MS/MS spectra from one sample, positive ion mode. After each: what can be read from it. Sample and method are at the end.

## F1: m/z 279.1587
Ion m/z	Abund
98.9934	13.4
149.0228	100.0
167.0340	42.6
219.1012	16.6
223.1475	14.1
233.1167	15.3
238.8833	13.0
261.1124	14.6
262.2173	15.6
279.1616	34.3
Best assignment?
Ion C16H23O4+, likely [M+H]+ of C16H22O4; structure open. (p = 0.96). tR 4 s.
Assigned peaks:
149.0228 = C8H5O3+
167.0340 = C8H7O4+
219.1012 = C13H15O3+ loss of C3H8O
233.1167 = C14H17O3+ loss of C2H6O
Chance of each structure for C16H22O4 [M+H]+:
Octyl hydrogen phthalate, CCCCCCCCOC(=O)c1ccccc1C(=O)O, p=0.22
Diisobutyl phthalate, CC(C)COC(=O)c1ccccc1C(=O)OCC(C)C, p=0.05
Dibutyl phthalate, CCCCOC(=O)c1ccccc1C(=O)OCCCC, p=0.03
other, p=0.70

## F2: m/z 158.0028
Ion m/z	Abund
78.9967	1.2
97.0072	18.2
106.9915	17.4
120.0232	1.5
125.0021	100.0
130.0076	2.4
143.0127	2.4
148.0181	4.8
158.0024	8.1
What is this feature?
No annotation. tR 47 s.

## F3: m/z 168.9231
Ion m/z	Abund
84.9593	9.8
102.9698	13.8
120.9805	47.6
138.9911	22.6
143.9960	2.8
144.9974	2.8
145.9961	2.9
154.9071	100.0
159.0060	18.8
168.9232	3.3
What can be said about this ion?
No confident match or formula. tR 48 s.

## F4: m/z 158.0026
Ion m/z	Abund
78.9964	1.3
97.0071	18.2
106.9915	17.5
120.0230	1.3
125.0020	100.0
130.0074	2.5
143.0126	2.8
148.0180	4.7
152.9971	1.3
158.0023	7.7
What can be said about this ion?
No confident match or formula. tR 85 s.

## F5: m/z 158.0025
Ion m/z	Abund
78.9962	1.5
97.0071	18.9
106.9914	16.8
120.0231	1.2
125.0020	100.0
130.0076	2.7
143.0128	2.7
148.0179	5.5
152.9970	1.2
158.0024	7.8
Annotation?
Unknown. tR 114 s.

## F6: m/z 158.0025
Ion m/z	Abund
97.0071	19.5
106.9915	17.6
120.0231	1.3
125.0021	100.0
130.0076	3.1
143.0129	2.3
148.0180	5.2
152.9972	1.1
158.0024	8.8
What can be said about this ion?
Unknown. tR 140 s.

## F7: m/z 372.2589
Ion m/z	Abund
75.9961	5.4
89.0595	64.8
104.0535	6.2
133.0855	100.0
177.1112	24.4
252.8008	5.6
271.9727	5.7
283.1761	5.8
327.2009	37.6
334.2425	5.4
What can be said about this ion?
Ion C16H38NO8+, likely [M+NH4]+ of C16H34O8; structure open. (p = 0.92). tR 159 s.
Assigned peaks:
89.0595 = C4H9O2+
133.0855 = C6H13O3+
177.1112 = C8H17O4+
327.2009 = C14H31O8+ loss of C2H7N
Chance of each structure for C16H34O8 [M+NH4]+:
CCOCCOCCOCCOCCOCCOCCOCCO, p=0.20
other, p=0.80

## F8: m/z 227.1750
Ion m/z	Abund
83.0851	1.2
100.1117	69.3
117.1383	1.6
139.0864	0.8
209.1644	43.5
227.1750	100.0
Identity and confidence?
Composition C12H23N2O2+; not identified further. (p = 1.00). tR 160 s.
Assigned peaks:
100.1117 = C6H14N+
209.1644 = C12H21N2O+ loss of H2O
227.1750 = C12H23N2O2+ (precursor)

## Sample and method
MS platform: Q Exactive
Run type: blank
Dataset: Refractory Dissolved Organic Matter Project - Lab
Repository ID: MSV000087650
